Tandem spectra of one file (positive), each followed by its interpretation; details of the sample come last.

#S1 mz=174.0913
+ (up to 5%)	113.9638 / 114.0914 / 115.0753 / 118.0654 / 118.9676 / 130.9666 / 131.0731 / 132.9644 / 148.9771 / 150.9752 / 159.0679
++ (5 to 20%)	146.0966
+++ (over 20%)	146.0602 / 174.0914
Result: Composition C11H12NO+; not identified further. (p = 0.99). Retention time: 5.1 min.
Annotated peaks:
  118.0654 C8H8N+ (C3H4O lost)
  146.0602 C9H8NO+ (C2H4 lost)
  146.0966 C10H12N+ (CO lost)
  159.0679 C10H9NO+•
  174.0914 C11H12NO+ (precursor)

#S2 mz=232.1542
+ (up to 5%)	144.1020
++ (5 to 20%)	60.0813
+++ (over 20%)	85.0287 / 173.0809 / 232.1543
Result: [M+H]+ of CAR 4:0, C11H21NO4 (rule-based lipid annotation). Retention time: 5.2 min.
Annotated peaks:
  60.0813 C3H10N+
  85.0287 C4H5O2+
  173.0809 C8H13O4+ (C3H9N lost)
  232.1543 C11H22NO4+ (precursor)

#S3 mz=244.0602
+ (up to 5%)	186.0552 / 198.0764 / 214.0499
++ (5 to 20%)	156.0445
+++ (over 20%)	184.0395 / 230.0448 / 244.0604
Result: Likely formula C13H9NO4 ([M+H]+, ion C13H10NO4+). (p = 0.98). Retention time: 5.2 min.
Annotated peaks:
  156.0445 C10H6NO+ (C3H4O3 lost)
  184.0395 C11H6NO2+ (C2H4O2 lost)
  230.0448 C12H8NO4+ (CH2 lost)
  244.0604 C13H10NO4+ (precursor)
Ranked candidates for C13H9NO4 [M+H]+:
  0.12 methyl 7-oxo-3H-pyrano[3,2-e]indole-2-carboxylate, COC(=O)c1cc2c(ccc3oc(=O)ccc32)[nH]1
  0.03 methyl 4-oxo-1H-[1]benzofuro[3,2-b]pyridine-2-carboxylate, COC(=O)c1cc(=O)c2oc3ccccc3c2[nH]1
  0.85 not listed

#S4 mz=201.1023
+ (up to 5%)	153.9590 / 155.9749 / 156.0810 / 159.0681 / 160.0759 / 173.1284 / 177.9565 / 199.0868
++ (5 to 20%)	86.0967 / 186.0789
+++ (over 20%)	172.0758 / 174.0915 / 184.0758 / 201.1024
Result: Level 4: C12H12N2O | [M+H]+. Retention time: 5.2 min.
Annotated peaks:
  156.0810 C11H10N+ (CH3NO lost)
  160.0759 C10H10NO+ (C2H3N lost)
  172.0758 C11H10NO+ (CH3N lost)
  174.0915 C11H12NO+ (HCN lost)
  184.0758 C12H10NO+ (NH3 lost)
  186.0789 C11H10N2O+•
  201.1024 C12H13N2O+ (precursor)

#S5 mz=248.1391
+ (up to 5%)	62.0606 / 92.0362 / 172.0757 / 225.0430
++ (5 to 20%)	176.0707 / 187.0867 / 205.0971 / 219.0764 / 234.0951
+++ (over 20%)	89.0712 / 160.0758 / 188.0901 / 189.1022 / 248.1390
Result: Composition C13H18N3O2+; not identified further. (p = 0.92). Retention time: 5.2 min.
Annotated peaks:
  62.0606 C2H8NO+
  89.0712 C3H9N2O+
  160.0758 C10H10NO+ (C3H8N2O lost)
  176.0707 C10H10NO2+ (C3H8N2 lost)
  187.0867 C11H11N2O+ (C2H7NO lost)
  189.1022 C11H13N2O+ (C2H5NO lost)
  205.0971 C11H13N2O2+ (C2H5N lost)
  248.1390 C13H18N3O2+ (precursor)

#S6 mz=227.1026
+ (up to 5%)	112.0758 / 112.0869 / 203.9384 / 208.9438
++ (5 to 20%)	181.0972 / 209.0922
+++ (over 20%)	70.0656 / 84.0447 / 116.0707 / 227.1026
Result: Level 2: PyroGlu-Pro | C10H14N2O4 | [M+H]+ | O=C1CCC(C(=O)N2CCCC2C(=O)O)N1. Retention time: 5.2 min.
Annotated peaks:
  70.0656 C4H8N+ pyrrolinium (proline/pyrrolidine immonium)
  84.0447 C4H6NO+ from *C1CCC(=O)N1
  116.0707 C5H10NO2+
  181.0972 C9H13N2O2+ (CH2O2 lost)
  209.0922 C10H13N2O3+ (H2O lost)
  227.1026 C10H15N2O4+ (precursor)

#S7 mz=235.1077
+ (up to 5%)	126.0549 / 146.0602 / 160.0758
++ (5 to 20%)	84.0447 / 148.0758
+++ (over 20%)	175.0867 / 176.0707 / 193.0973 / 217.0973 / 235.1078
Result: Likely formula C12H14N2O3 ([M+H]+, ion C12H15N2O3+). (p = 0.97). Retention time: 5.2 min.
Annotated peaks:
  84.0447 C4H6NO+
  148.0758 C9H10NO+ (C3H5NO2 lost)
  160.0758 C10H10NO+ (C2H5NO2 lost)
  175.0867 C10H11N2O+ (C2H4O2 lost)
  176.0707 C10H10NO2+ (C2H5NO lost)
  193.0973 C10H13N2O2+ (C2H2O lost)
  217.0973 C12H13N2O2+ (H2O lost)
  235.1078 C12H15N2O3+ (precursor)
Ranked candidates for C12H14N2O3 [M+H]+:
  0.07 CC(=O)NCCC1C(=O)Nc2ccc(O)cc21 (in silico)
  0.04 N-[2-(3-oxo-4H-1,2-benzoxazin-4-yl)ethyl]acetamide, CC(=O)NCCC1C(=O)NOc2ccccc21
  0.03 CC(=O)N1CCC2(O)c3cc(O)ccc3NC12 (in silico)
  0.86 not listed

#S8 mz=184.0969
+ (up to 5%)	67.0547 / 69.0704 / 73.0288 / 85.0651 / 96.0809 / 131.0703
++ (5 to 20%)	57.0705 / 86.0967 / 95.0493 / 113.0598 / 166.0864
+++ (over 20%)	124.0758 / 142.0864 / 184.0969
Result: Composition C9H14NO3+; not identified further. (p = 0.99). Retention time: 5.3 min.
Annotated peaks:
  57.0705 C4H9+
  67.0547 C5H7+
  85.0651 C5H9O+ (C4H5NO2 lost)
  86.0967 C5H12N+ (C4H2O3 lost)
  95.0493 C6H7O+ (C3H7NO2 lost)
  96.0809 C6H10N+ (C3H4O3 lost)
  113.0598 C6H9O2+ (C3H5NO lost)
  124.0758 C7H10NO+ (C2H4O2 lost)
  131.0703 C6H11O3+ (C3H3N lost)
  142.0864 C7H12NO2+ (C2H2O lost)
  166.0864 C9H12NO2+ (H2O lost)
  184.0969 C9H14NO3+ (precursor)

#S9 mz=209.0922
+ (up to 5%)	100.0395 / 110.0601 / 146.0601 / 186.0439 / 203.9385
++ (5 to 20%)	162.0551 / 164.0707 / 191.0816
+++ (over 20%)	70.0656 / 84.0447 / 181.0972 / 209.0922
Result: Composition C10H13N2O3+; not identified further. Class: Carboxylic acids and derivatives. (p = 1.00). Retention time: 5.3 min.
Annotated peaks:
  70.0656 C4H8N+
  84.0447 C4H6NO+
  162.0551 C9H8NO2+ (CH5NO lost)
  164.0707 C9H10NO2+ (CH3NO lost)
  181.0972 C9H13N2O2+ (CO lost)
  191.0816 C10H11N2O2+ (H2O lost)
  209.0922 C10H13N2O3+ (precursor)

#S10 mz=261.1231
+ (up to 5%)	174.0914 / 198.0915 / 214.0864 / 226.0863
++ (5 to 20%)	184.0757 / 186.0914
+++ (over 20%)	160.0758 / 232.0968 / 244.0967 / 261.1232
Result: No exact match. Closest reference: Piperine, O=C(C=CC=Cc1ccc2c(c1)OCO2)N1CCCCC1 ([M+NH4]+ 303.1703), shifted by -42.0470 (-C3H6). So [M+NH4]+ of C14H13NO3. The link is tentative. Retention time: 5.3 min.
Annotated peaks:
  160.0758 C10H10NO+
  174.0914 C11H12NO+ (C3H5NO2 lost)
  184.0757 C12H10NO+ (C2H7NO2 lost)
  186.0914 C12H12NO+ (C2H5NO2 lost)
  198.0915 C13H12NO+ (CH5NO2 lost)
  214.0864 C13H12NO2+ (CH5NO lost)
  226.0863 C14H12NO2+ (H2O + NH3 lost)
  232.0968 C13H14NO3+ (CH3N lost)
  244.0967 C14H14NO3+ (NH3 lost)
  261.1232 C14H17N2O3+ (precursor)

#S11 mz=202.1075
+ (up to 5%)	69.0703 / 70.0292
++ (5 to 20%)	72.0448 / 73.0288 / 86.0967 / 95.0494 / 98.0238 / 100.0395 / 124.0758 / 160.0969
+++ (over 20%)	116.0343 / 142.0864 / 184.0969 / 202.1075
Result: Composition C9H16NO4+; not identified further. (p = 1.00). Retention time: 5.3 min.
Annotated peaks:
  69.0703 C5H9+
  70.0292 C3H4NO+
  72.0448 C3H6NO+
  73.0288 C3H5O2+
  86.0967 C5H12N+
  95.0494 C6H7O+
  98.0238 C4H4NO2+
  100.0395 C4H6NO2+
  116.0343 C4H6NO3+ (C5H10O lost)
  124.0758 C7H10NO+ (C2H6O3 lost)
  142.0864 C7H12NO2+ (C2H4O2 lost)
  160.0969 C7H14NO3+ (C2H2O lost)
  184.0969 C9H14NO3+ (H2O lost)
  202.1075 C9H16NO4+ (precursor)

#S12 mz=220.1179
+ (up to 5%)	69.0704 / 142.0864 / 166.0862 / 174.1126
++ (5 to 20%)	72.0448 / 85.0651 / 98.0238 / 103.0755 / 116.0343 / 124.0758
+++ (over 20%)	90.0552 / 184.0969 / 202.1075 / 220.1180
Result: Putatively pantothenic acid (C9H17NO5, [M+H]+): CC(C)(CO)C(O)C(=O)NCCC(=O)O. Retention time: 5.3 min.
Annotated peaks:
  69.0704 C5H9+
  72.0448 C3H6NO+
  85.0651 C5H9O+
  90.0552 C3H8NO2+
  98.0238 C4H4NO2+
  103.0755 C5H11O2+ from *C(O)C(C)(C)CO
  116.0343 C4H6NO3+ from *C(=O)NCCC(=O)O
  124.0758 C7H10NO+ (C2H8O4 lost)
  142.0864 C7H12NO2+ (C2H6O3 lost)
  166.0862 C9H12NO2+ (3 H2O lost)
  174.1126 C8H16NO3+ (CH2O2 lost)
  184.0969 C9H14NO3+ (2 H2O lost)
  202.1075 C9H16NO4+ (H2O lost)
  220.1180 C9H18NO5+ (precursor)

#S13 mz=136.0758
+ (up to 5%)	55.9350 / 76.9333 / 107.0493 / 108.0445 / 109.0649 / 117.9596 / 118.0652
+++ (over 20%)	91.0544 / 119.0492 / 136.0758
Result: Composition C8H10NO+; not identified further. May be an in-source fragment. (p = 1.00). Retention time: 5.3 min.
Annotated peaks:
  91.0544 C7H7+ (CH3NO lost)
  118.0652 C8H8N+ (H2O lost)
  119.0492 C8H7O+ (NH3 lost)
  136.0758 C8H10NO+ (precursor)

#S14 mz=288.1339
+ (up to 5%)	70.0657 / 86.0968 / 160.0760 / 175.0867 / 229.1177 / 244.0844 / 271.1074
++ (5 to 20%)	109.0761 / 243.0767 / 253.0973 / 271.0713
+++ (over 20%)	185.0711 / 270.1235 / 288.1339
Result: Composition C15H18N3O3+; not identified further. (p = 0.97). Retention time: 5.3 min.
Annotated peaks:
  70.0657 C4H8N+
  86.0968 C5H12N+
  109.0761 C6H9N2+
  160.0760 C10H10NO+
  175.0867 C10H11N2O+
  185.0711 C11H9N2O+
  243.0767 C13H11N2O3+ (C2H7N lost)
  253.0973 C15H13N2O2+ (H2O + NH3 lost)
  270.1235 C15H16N3O2+ (H2O lost)
  271.1074 C15H15N2O3+ (NH3 lost)
  288.1339 C15H18N3O3+ (precursor)

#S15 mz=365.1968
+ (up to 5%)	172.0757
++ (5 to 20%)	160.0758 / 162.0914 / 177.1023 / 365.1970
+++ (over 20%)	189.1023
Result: Likely formula C21H24N4O2 ([M+H]+, ion C21H25N4O2+). (p = 0.96). Retention time: 5.3 min.
Annotated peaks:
  160.0758 C10H10NO+
  162.0914 C10H12NO+
  177.1023 C10H13N2O+
  189.1023 C11H13N2O+
  365.1970 C21H25N4O2+ (precursor)

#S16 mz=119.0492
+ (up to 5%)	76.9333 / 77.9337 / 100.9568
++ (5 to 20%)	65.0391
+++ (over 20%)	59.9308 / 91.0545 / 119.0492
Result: Composition C8H7O+; not identified further. May be an in-source fragment. (p = 1.00). Retention time: 5.3 min.
Annotated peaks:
  65.0391 C5H5+ (C3H2O lost)
  91.0545 C7H7+ (CO lost)
  119.0492 C8H7O+ (precursor)

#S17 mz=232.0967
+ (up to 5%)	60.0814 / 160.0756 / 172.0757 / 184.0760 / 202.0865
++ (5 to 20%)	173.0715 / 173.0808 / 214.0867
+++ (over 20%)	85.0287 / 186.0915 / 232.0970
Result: Composition C13H14NO3+; not identified further. (p = 1.00). Retention time: 5.4 min.
Annotated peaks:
  85.0287 C4H5O2+
  186.0915 C12H12NO+ (CH2O2 lost)
  214.0867 C13H12NO2+ (H2O lost)
  232.0970 C13H14NO3+ (precursor)

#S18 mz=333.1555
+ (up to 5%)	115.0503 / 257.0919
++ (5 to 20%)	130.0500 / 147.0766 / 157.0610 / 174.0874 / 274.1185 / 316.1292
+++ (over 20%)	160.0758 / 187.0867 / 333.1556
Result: Likely formula C16H20N4O4 ([M+H]+, ion C16H21N4O4+). (p = 0.87). Retention time: 5.4 min.
Annotated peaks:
  115.0503 C4H7N2O2+
  130.0500 C5H8NO3+
  147.0766 C5H11N2O3+
  157.0610 C6H9N2O3+
  160.0758 C10H10NO+
  174.0874 C6H12N3O3+
  187.0867 C11H11N2O+
  257.0919 C14H13N2O3+ (C2H8N2O lost)
  274.1185 C14H16N3O3+ (C2H5NO lost)
  316.1292 C16H18N3O4+ (NH3 lost)
  333.1556 C16H21N4O4+ (precursor)

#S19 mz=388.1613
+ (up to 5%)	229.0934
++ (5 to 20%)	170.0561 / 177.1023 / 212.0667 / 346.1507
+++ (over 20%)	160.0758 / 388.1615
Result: Likely formula C18H21N5O5 ([M+H]+, ion C18H22N5O5+). (p = 0.97). Retention time: 5.4 min.
Annotated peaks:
  160.0758 C10H10NO+
  170.0561 C6H8N3O3+
  177.1023 C10H13N2O+
  212.0667 C8H10N3O4+
  346.1507 C16H20N5O4+ (C2H2O lost)
  388.1615 C18H22N5O5+ (precursor)

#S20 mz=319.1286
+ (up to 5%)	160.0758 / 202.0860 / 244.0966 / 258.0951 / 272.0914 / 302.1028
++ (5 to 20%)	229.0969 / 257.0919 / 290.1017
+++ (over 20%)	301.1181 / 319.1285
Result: Tentative composition C16H19N2O5+. (p = 0.81). Retention time: 5.4 min.
Annotated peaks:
  160.0758 C10H10NO+
  229.0969 C13H13N2O2+ (C3H6O3 lost)
  244.0966 C14H14NO3+ (C2H5NO2 lost)
  257.0919 C14H13N2O3+ (C2H6O2 lost)
  290.1017 C15H16NO5+ (CH3N lost)
  301.1181 C16H17N2O4+ (H2O lost)
  302.1028 C16H16NO5+ (NH3 lost)
  319.1285 C16H19N2O5+ (precursor)
Ranked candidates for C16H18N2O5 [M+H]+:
  0.09 OCc1cc2c([nH]c3ccccc32)c(C(O)C(O)C(O)CO)n1
  0.05 1-(1H-perimidin-2-yl)pentane-1,2,3,4,5-pentol, OCC(O)C(O)C(O)C(O)C1=Nc2cccc3cccc(c23)N1
  0.86 not listed

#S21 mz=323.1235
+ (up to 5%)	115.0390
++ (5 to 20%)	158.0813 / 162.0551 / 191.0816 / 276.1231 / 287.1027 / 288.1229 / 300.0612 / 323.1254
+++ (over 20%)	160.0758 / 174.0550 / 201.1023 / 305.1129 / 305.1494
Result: Likely formula C15H18N2O6 ([M+H]+, ion C15H19N2O6+). (p = 0.79). Retention time: 5.4 min.
Annotated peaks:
  158.0813 C7H12NO3+
  160.0758 C10H10NO+
  162.0551 C9H8NO2+
  174.0550 C10H8NO2+
  191.0816 C10H11N2O2+
  201.1023 C12H13N2O+
  287.1027 C15H15N2O4+ (2 H2O lost)
  305.1129 C15H17N2O5+ (H2O lost)
  323.1254 C15H19N2O6+ (precursor)

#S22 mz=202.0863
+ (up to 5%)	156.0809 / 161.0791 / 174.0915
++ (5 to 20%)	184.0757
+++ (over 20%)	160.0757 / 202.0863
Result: Formula C12H11NO2 ([M+H]+), rings plus double bonds: 8. No structure assigned. Retention time: 5.5 min.
Annotated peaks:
  156.0809 C11H10N+ (CH2O2 lost)
  160.0757 C10H10NO+ (C2H2O lost)
  174.0915 C11H12NO+ (CO lost)
  184.0757 C12H10NO+ (H2O lost)
  202.0863 C12H12NO2+ (precursor)

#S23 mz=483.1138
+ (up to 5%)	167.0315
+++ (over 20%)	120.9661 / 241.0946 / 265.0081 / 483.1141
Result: Unknown. Retention time: 5.5 min.

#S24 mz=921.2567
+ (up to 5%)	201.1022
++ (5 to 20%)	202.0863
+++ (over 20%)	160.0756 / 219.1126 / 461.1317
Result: Unknown. Retention time: 5.5 min.

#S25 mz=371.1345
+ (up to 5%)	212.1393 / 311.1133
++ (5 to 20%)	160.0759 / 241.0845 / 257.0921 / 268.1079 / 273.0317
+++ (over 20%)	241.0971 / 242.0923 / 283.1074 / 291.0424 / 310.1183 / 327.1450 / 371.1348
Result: Composition C18H19N4O5+; not identified further. Another ion of the same compound would help confirm this. (p = 0.95). Retention time: 5.5 min.
Annotated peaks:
  160.0759 C10H10NO+
  241.0845 C13H11N3O2+•
  241.0971 C14H13N2O2+
  242.0923 C13H12N3O2+
  257.0921 C14H13N2O3+
  268.1079 C15H14N3O2+
  283.1074 C16H15N2O3+ (C2H4N2O2 lost)
  310.1183 C17H16N3O3+ (CH3NO2 lost)
  311.1133 C16H15N4O3+ (C2H4O2 lost)
  327.1450 C17H19N4O3+ (CO2 lost)
  371.1348 C18H19N4O5+ (precursor)

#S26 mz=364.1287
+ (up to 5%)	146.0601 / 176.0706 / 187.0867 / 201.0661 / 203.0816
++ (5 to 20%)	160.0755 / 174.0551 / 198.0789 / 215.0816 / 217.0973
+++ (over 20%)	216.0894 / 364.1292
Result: Tentative composition C20H18N3O4+. (p = 0.65). Retention time: 5.5 min.
Annotated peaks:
  146.0601 C9H8NO+
  160.0755 C10H10NO+
  174.0551 C10H8NO2+
  203.0816 C11H11N2O2+
  215.0816 C12H11N2O2+
  216.0894 C12H12N2O2+•
  217.0973 C12H13N2O2+
  364.1292 C20H18N3O4+ (precursor)
Ranked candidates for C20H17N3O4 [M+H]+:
  0.14 O=C1c2ccccc2C(=O)N1CCNCCN1C(=O)c2ccccc2C1=O
  0.86 not listed

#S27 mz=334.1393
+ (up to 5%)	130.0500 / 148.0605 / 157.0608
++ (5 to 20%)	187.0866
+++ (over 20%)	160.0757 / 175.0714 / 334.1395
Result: Likely formula C16H19N3O5 ([M+H]+, ion C16H20N3O5+). Class: Carboxylic acids and derivatives. (p = 0.73). Retention time: 5.5 min.
Annotated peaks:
  148.0605 C5H10NO4+
  160.0757 C10H10NO+
  175.0714 C6H11N2O4+
  187.0866 C11H11N2O+
  334.1395 C16H20N3O5+ (precursor)

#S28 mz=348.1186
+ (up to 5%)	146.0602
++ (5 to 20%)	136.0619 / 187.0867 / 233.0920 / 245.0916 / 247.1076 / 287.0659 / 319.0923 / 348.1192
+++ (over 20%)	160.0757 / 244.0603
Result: Formula only (level 4): C16H17N3O6, [M+H]+. Retention time: 5.5 min.
Annotated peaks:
  160.0757 C10H10NO+
  187.0867 C11H11N2O+
  233.0920 C12H13N2O3+
  244.0603 C13H10NO4+
  245.0916 C13H13N2O3+
  247.1076 C13H15N2O3+
  287.0659 C14H11N2O5+ (C2H7NO lost)
  319.0923 C15H15N2O6+ (CH3N lost)
  348.1192 C16H18N3O6+ (precursor)

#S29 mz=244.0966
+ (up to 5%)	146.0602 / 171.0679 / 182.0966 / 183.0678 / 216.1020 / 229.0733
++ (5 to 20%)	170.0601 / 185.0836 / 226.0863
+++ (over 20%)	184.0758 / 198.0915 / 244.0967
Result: Level 4: C14H14NO3+. Retention time: 5.6 min.
Annotated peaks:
  170.0601 C11H8NO+ (C3H6O2 lost)
  184.0758 C12H10NO+ (C2H4O2 lost)
  185.0836 C12H11NO+•
  198.0915 C13H12NO+ (CH2O2 lost)
  226.0863 C14H12NO2+ (H2O lost)
  244.0967 C14H14NO3+ (precursor)

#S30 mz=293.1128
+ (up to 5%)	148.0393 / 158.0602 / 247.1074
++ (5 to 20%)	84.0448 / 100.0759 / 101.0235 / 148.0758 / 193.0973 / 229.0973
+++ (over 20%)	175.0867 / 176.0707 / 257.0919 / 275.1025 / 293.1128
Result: Likely formula C14H16N2O5 ([M+H]+, ion C14H17N2O5+). (p = 0.97). Retention time: 5.6 min.
Annotated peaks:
  84.0448 C4H6NO+
  100.0759 C5H10NO+
  101.0235 C4H5O3+
  148.0758 C9H10NO+
  175.0867 C10H11N2O+
  176.0707 C10H10NO2+
  193.0973 C10H13N2O2+
  229.0973 C13H13N2O2+ (CH2O2 + H2O lost)
  257.0919 C14H13N2O3+ (2 H2O lost)
  275.1025 C14H15N2O4+ (H2O lost)
  293.1128 C14H17N2O5+ (precursor)

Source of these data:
Organism: Caenorhabditis elegans
Acquired on: Q Exactive HF
Genotype: wild type
Material: worm body (endo-metabolome)
Strain: N2 (wild type)
Method: positive mode, MS2 top10
Data set: Serotonin biosynthesis and metabolism in C. elegans
MassIVE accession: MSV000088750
